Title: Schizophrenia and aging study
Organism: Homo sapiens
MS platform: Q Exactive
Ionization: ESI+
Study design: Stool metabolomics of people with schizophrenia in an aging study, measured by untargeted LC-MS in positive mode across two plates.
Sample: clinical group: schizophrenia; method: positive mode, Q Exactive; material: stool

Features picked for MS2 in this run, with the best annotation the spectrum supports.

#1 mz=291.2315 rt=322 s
57.0703 22 = C4H9+
67.0545 7 = C5H7+
71.0858 21 = C5H11+
81.0699 8 = C6H9+
85.1012 18 = C6H13+
89.0597 100
93.0699 9 = C7H9+
95.0855 8 = C7H11+
133.0860 11
151.0965 47
-> The ion is C19H31O2+.

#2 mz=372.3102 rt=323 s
67.0545 7 = C5H7+
69.0702 6 = C5H9+
81.0336 14 = C5H5O+
81.0700 11 = C6H9+
83.0856 10 = C6H11+
90.9766 10
95.0855 9 = C7H11+
109.1012 6 = C8H13+
283.2629 100 = C18H35O2+ (C3H7NO2 lost)
284.2664 20
-> Ion C21H42NO4+, likely [M+NH4]+ of C21H38O4; structure open.
Ranked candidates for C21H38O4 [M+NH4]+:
Rioprostil, CCCCC(C)(O)CC=CC1C(O)CC(=O)C1CCCCCCCO (40%)
CCCCCC(C)(O)CCC1CCC(=O)C1CCCCCCC(=O)O (5%)
not listed (55%)

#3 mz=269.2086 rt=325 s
67.0546 11 = C5H7+
69.0702 8 = C5H9+
81.0700 15 = C6H9+
87.0440 9 = C4H7O2+
93.0699 7 = C7H9+
95.0855 18 = C7H11+
109.1012 9 = C8H13+
121.1013 11 = C9H13+
135.1170 11 = C10H15+
269.2086 100 = C14H30NaO3+ (precursor)
-> Ion C14H30NaO3+, likely [M+Na]+ of C14H30O3; structure open. Likely class: Organooxygen compounds. This ion alone may not settle the call.

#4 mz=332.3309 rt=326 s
58.0656 14 = C3H8N+
60.0448 16
71.0858 7 = C5H11+
91.0542 46 = C7H7+
128.9538 8
129.0699 9
158.9762 22
240.2685 24 = C16H34N+ (C7H8 lost)
275.0386 21
332.3310 100 = C23H42N+ (precursor)
-> The ion is C23H42N+.

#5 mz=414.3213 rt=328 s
67.0545 72 = C5H7+
81.0335 33 = C5H5O+
81.0700 89 = C6H9+
95.0855 100 = C7H11+
109.1012 50 = C8H13+
119.0856 36 = C9H11+
121.1012 35 = C9H13+
123.0241 28
123.1167 28 = C9H15+
301.2521 69 = C21H33O+
-> Ion C23H44NO5+, likely [M+NH4]+ of C23H40O5; structure open.

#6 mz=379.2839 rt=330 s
67.0545 69 = C5H7+
81.0336 32
81.0700 99 = C6H9+
95.0855 100 = C7H11+
109.1012 52 = C8H13+
121.1013 29 = C9H13+
123.1169 34 = C9H15+
133.1014 22 = C10H13+
283.2417 21
301.2523 49
-> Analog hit: MG 18:3 | [M+H]+ | delta +26.0157 | +C2H2. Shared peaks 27, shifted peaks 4. Ion C23H39O4+, neutral C23H38O4. The link is tentative.

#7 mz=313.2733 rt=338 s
67.0545 52 = C5H7+
69.0702 58 = C5H9+
81.0699 100 = C6H9+
83.0857 47 = C6H11+
95.0854 90 = C7H11+
107.0855 48 = C8H11+
109.1012 58 = C8H13+
113.0597 49
121.1012 67 = C9H13+
295.2628 73 = C19H35O2+ (H2O lost)
-> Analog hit: FA 18:2;O | [M+H]+ | delta +16.0313 | +CH4. (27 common, 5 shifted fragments) So [M+H]+ of C19H36O3. The formula is firmer than the structure.

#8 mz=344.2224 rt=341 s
84.0808 21 = C5H10N+
86.0964 100 = C5H12N+
90.9766 11
95.0855 13
98.0963 11 = C6H12N+
105.0335 17
112.0758 19 = C6H10NO+
135.0442 94 = C8H7O2+
163.0754 16
344.2219 96 = C21H30NO3+ (precursor)
-> [M+H]+ of C21H29NO3. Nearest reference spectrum Piperolein B, O=C(CCCCCCC=Cc1ccc2c(c1)OCO2)N1CCCCC1; the fit is partial, so an isomer is as likely.

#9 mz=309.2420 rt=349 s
67.0546 66 = C5H7+
69.0702 25 = C5H9+
79.0544 26 = C6H7+
81.0700 93 = C6H9+
93.0699 40 = C7H9+
95.0855 100 = C7H11+
107.0855 27 = C8H11+
109.1013 36 = C8H13+
121.1013 30 = C9H13+
135.1170 22 = C10H15+
-> The ion is C19H33O3+.

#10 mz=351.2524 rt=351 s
67.0545 69 = C5H7+
79.0544 39 = C6H7+
81.0700 68 = C6H9+
91.0541 23 = C7H7+
93.0698 57 = C7H9+
95.0855 64 = C7H11+
107.0855 36 = C8H11+
109.1012 27 = C8H13+
121.1013 31 = C9H13+
351.2503 100 = C21H35O4+ (precursor)
-> C21H34O4, [M+H]+: 10-Gingerol or an isomer (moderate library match). c1(O)ccc(CCC(=O)CC(O)CCCCCCCCC)cc1OC The spectrum does not place double bonds or branches.

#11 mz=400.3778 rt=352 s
57.0703 5 = C4H9+
69.0701 2
81.0699 4
95.0855 3
128.9537 2
133.0649 3
299.1404 3
311.2942 100 = C20H39O2+ (C4H11NO lost)
312.2977 24
400.3782 30 = C24H50NO3+ (precursor)
-> The ion is C24H50NO3+.
Ranked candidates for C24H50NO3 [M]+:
2-hydroxyethyl-dimethyl-(2-octadecanoyloxyethyl)azanium, CCCCCCCCCCCCCCCCCC(=O)OCC[N+](C)(C)CCO (42%)
not listed (58%)

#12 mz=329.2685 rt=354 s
67.0545 44 = C5H7+
69.0702 31 = C5H9+
81.0700 79 = C6H9+
83.0856 26 = C6H11+
87.0441 39 = C4H7O2+
93.0699 26 = C7H9+
95.0855 100 = C7H11+
109.1012 38 = C8H13+
121.1013 54 = C9H13+
135.1170 43 = C10H15+
-> Ion C19H37O4+, likely [M+H]+ of C19H36O4; structure open. Likely class: Fatty Acyls.

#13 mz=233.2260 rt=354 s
67.0546 48 = C5H7+
81.0700 80 = C6H9+
93.0698 35 = C7H9+
95.0855 60 = C7H11+
107.0856 37 = C8H11+
109.1013 34 = C8H13+
121.1013 100 = C9H13+
135.1170 75 = C10H15+ (C7H14 lost)
149.1325 29 = C11H17+ (C6H12 lost)
233.2261 89 = C17H29+ (precursor)
-> The ion is C17H29+.
Ranked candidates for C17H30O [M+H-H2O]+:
heptadeca-7,9,12-trien-6-ol, CCCCC=CCC=CC=CC(O)CCCCC (8%)
C=CCCCCCC(O)C=CC=CCCCCC (in silico) (4%)
not listed (88%)

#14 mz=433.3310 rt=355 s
85.0648 9 = C5H9O+
121.1012 9 = C9H13+
147.1170 9 = C11H15+
161.1323 11 = C12H17+
255.2104 89 = C19H27+
256.2138 16
273.2210 100 = C19H29O+
274.2245 23
415.3202 26
433.3310 13 = C27H45O4+ (precursor)
-> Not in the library, but it fragments like Tigogenin (CC1CCC2(OC1)OC1CC3C4CCC5CC(O)CCC5(C)C4CCC3(C)C1C2C) offset by +15.9949 = +O. 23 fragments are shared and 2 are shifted. So [M+H]+ of C27H44O4. The formula is firmer than the structure.

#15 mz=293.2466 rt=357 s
67.0545 74 = C5H7+
69.0701 16 = C5H9+
81.0699 83 = C6H9+
83.0856 14 = C6H11+
93.0699 18 = C7H9+
95.0855 100 = C7H11+
107.0855 14 = C8H11+
109.1012 36 = C8H13+
113.0597 49 = C6H9O2+
121.1011 15 = C9H13+
-> The ion is C19H33O2+.
Ranked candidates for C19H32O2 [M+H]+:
1-hydroxynonadeca-2,5,10-trien-4-one, CCCCCCCCC=CCCCC=CC(=O)C=CCO (8%)
not listed (92%)

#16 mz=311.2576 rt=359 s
55.0547 16 = C4H7+
67.0546 49 = C5H7+
69.0702 23 = C5H9+
81.0700 83 = C6H9+
83.0856 24 = C6H11+
93.0699 17 = C7H9+
95.0855 100 = C7H11+
109.1012 39 = C8H13+
121.1013 29 = C9H13+
135.1170 21 = C10H15+
-> The ion is C19H35O3+.

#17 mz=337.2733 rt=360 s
67.0545 46 = C5H7+
81.0699 54 = C6H9+
85.0284 51 = C4H5O2+
93.0698 26 = C7H9+
95.0491 25 = C6H7O+
95.0855 49 = C7H11+
113.0597 100 = C6H9O2+
121.1013 39 = C9H13+
135.1169 36 = C10H15+
151.0965 26
-> The ion is C21H37O3+.

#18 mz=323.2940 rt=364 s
67.0545 61 = C5H7+
69.0702 52 = C5H9+
81.0700 94 = C6H9+
83.0856 48 = C6H11+
87.0441 62 = C4H7O2+
93.0699 44 = C7H9+
95.0855 100 = C7H11+
109.1012 60 = C8H13+
121.1013 69 = C9H13+
135.1170 45 = C10H15+
-> The ion is C21H39O2+. Likely class: Fatty Acyls.

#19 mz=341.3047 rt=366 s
67.0545 62 = C5H7+
69.0701 50 = C5H9+
81.0700 100 = C6H9+
87.0440 44 = C4H7O2+
93.0698 39 = C7H9+
95.0855 94 = C7H11+
107.0856 39 = C8H11+
109.1012 55 = C8H13+
121.1013 68 = C9H13+
135.1170 50 = C10H15+
-> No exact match. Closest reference: FA 22:1 ([M+H]+ 339.3258), shifted by +1.9793 (+O -CH2). (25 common, 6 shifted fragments) Formula C21H40O3, [M+H]+. The scaffold is a hypothesis.

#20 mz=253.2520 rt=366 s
57.0703 100 = C4H9+
67.0545 36 = C5H7+
69.0702 42 = C5H9+
71.0858 95 = C5H11+
81.0700 91 = C6H9+
95.0854 61 = C7H11+
97.1012 45 = C7H13+
109.1012 50 = C8H13+
123.1170 46 = C9H15+
141.1276 65 = C9H17O+
-> The ion is C17H33O+. Likely class: Fatty Acyls.

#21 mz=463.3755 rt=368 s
57.0703 8 = C4H9+
71.0857 7 = C5H11+
85.1012 7 = C6H13+
89.0597 22
133.0861 18
165.0910 100 = C10H13O2+
166.0942 11
205.1220 5 = C13H17O2+
283.1747 5
444.3586 4
-> Ion C29H51O4+, likely [M+H]+ of C29H50O4; structure open. Likely class: Prenol lipids.
Ranked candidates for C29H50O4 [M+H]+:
Cc1c(C)c2c(c(C)c1O)CCC(C)(CCCC(C)CCCC(C)(O)CCCC(C)(C)O)O2 (30%)
Cc1c(C)c2c(c(C)c1O)CCC(C)(CCCC(C)CC(O)CC(C)CCCC(C)(C)O)O2 (7%)
CC1=C(C)C(=O)C(CCC(C)(O)CCCC(C)CCCC(C)CCCC(C)CO)=C(C)C1=O (6%)
Cc1c(C)c2c(c(C)c1O)CC(OO)C(C)(CCCC(C)CCCC(C)CCCC(C)C)O2 (6%)
not listed (51%)

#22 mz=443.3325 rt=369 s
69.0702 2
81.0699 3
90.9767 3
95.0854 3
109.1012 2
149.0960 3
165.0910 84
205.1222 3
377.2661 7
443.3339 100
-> Unassigned.

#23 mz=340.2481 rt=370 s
67.0545 35 = C5H7+
81.0700 68 = C6H9+
93.0699 33 = C7H9+
95.0855 66 = C7H11+
109.1013 53 = C8H13+
121.1013 51 = C9H13+
133.1013 39 = C10H13+
217.1950 32 = C16H25+
263.2003 36 = C17H27O2+ (C2H7NO2 lost)
281.2110 100 = C17H29O3+ (C2H5NO lost)
-> Ion C19H34NO4+, likely [M+NH4]+ of C19H30O4; structure open.

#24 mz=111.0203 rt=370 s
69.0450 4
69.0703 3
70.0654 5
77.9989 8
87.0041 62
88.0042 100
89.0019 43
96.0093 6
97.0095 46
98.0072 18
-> Not annotated.

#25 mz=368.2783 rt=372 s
67.0545 72 = C5H7+
79.0543 49 = C6H7+
81.0699 86 = C6H9+
93.0698 100 = C7H9+
95.0855 72 = C7H11+
107.0855 38 = C8H11+
109.1012 54 = C8H13+
121.1013 53 = C9H13+
135.1170 37 = C10H15+
209.0780 35
-> Ion C21H38NO4+, likely [M+NH4]+ of C21H34O4; structure open.

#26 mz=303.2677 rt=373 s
67.0545 42 = C5H7+
69.0701 55 = C5H9+
81.0336 100 = C5H5O+
81.0699 55 = C6H9+
83.0856 32 = C6H11+
93.0699 33 = C7H9+
95.0854 62 = C7H11+
119.0856 35 = C9H11+
121.1012 49 = C9H13+
303.2679 66 = C21H35O+ (precursor)
-> The ion is C21H35O+.

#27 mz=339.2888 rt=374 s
67.0545 56 = C5H7+
69.0701 45 = C5H9+
81.0700 99 = C6H9+
93.0698 40 = C7H9+
95.0855 100 = C7H11+
109.1012 61 = C8H13+
113.0597 40 = C6H9O2+
121.1013 80 = C9H13+
135.1170 41 = C10H15+
281.2108 53 = C17H29O3+ (C4H10 lost)
-> The ion is C21H39O3+.

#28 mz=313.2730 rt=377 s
69.0701 9 = C5H9+
71.0493 8 = C4H7O+
81.0699 8 = C6H9+
83.0856 9 = C6H11+
87.0440 12 = C4H7O2+
95.0490 16 = C6H7O+
95.0854 10 = C7H11+
113.0597 100 = C6H9O2+
295.2628 40 = C19H35O2+ (H2O lost)
296.2665 10
-> The ion is C19H37O3+.

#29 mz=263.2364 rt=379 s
67.0545 59 = C5H7+
81.0699 99 = C6H9+
93.0699 30 = C7H9+
95.0855 99 = C7H11+
109.1012 70 = C8H13+
121.1011 28 = C9H13+
123.1169 31 = C9H15+
135.1170 25 = C10H15+
245.2260 62 = C18H29+ (H2O lost)
263.2368 100 = C18H31O+ (precursor)
-> The ion is C18H31O+.

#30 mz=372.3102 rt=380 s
67.0545 57
81.0700 98 = C6H9+
83.0856 35 = C6H11+
95.0855 100 = C7H11+
109.1012 70 = C8H13+
121.1012 36 = C9H13+
123.1169 40 = C9H15+
245.2262 89 = C18H29+
263.2368 89 = C18H31O+
337.2735 55 = C21H37O3+ (H2O + NH3 lost)
-> [M+NH4]+ of C21H38O4. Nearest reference: MG 18:2; the fit is partial. The chain is known only by its carbons and double bonds.

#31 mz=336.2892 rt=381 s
67.0545 68 = C5H7+
69.0702 33 = C5H9+
79.0543 26 = C6H7+
81.0700 99 = C6H9+
93.0699 53 = C7H9+
95.0855 100 = C7H11+
107.0855 35 = C8H11+
109.1012 53 = C8H13+
121.1013 41 = C9H13+
135.1169 28 = C10H15+
-> The ion is C21H38NO2+.

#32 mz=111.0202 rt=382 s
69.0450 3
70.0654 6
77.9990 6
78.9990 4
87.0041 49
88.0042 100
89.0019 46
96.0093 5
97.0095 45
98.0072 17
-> No annotation.

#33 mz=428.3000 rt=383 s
67.0545 99 = C5H7+
79.0543 57 = C6H7+
81.0700 100 = C6H9+
93.0699 93 = C7H9+
95.0855 88 = C7H11+
107.0855 67 = C8H11+
109.1012 47 = C8H13+
121.1013 63 = C9H13+
135.1170 53 = C10H15+
291.2316 36 = C19H31O2+
-> Ion C23H42NO6+, likely [M+NH4]+ of C23H38O6; structure open.

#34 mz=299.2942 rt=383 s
55.0547 16 = C4H7+
67.0546 44 = C5H7+
69.0702 32 = C5H9+
81.0700 72 = C6H9+
83.0856 39 = C6H11+
95.0855 100 = C7H11+
97.1012 29 = C7H13+
109.1012 45 = C8H13+
123.1170 20 = C9H15+
184.8893 17
-> Ion C19H39O2+, likely [M+H]+ of C19H38O2; structure open.
Ranked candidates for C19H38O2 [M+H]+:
nonadec-10-ene-1,2-diol, CCCCCCCCC=CCCCCCCCC(O)CO (7%)
10-hydroxynonadecan-2-one, CCCCCCCCCC(O)CCCCCCCC(C)=O (5%)
not listed (88%)

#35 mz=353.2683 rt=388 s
67.0546 63 = C5H7+
69.0702 19 = C5H9+
81.0337 22 = C5H5O+
81.0700 100 = C6H9+
83.0856 19 = C6H11+
95.0491 31 = C6H7O+
95.0855 90 = C7H11+
109.1013 48 = C8H13+
113.0598 37 = C6H9O2+
123.1170 19 = C9H15+
-> The ion is C21H37O4+.

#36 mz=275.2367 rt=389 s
67.0545 23 = C5H7+
69.0702 7 = C5H9+
81.0336 49 = C5H5O+
81.0700 15 = C6H9+
95.0491 100 = C6H7O+
95.0854 16 = C7H11+
96.0523 10
107.0492 12 = C7H7O+
157.0498 7
275.2373 12 = C19H31O+ (precursor)
-> The ion is C19H31O+.

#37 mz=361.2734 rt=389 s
67.0545 45 = C5H7+
69.0701 18 = C5H9+
79.0543 17 = C6H7+
81.0336 73 = C5H5O+
81.0700 30 = C6H9+
90.9766 26
93.0698 18 = C7H9+
95.0491 100 = C6H7O+
95.0855 28 = C7H11+
107.0492 24 = C7H7O+
-> The ion is C23H37O3+.

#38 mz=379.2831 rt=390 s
67.0545 65 = C5H7+
81.0336 66 = C5H5O+
81.0700 50 = C6H9+
87.0440 23 = C4H7O2+
93.0699 30 = C7H9+
95.0491 100 = C6H7O+
95.0855 51 = C7H11+
113.0597 85 = C6H9O2+
121.1013 37 = C9H13+
135.1170 33 = C10H15+
-> Best ion formula, uncertain: C23H39O4+.
Ranked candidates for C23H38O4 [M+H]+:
Persenone A, CCCCCC=CCC=CCCCCCC=CC(=O)CC(O)COC(C)=O (20%)
not listed (80%)
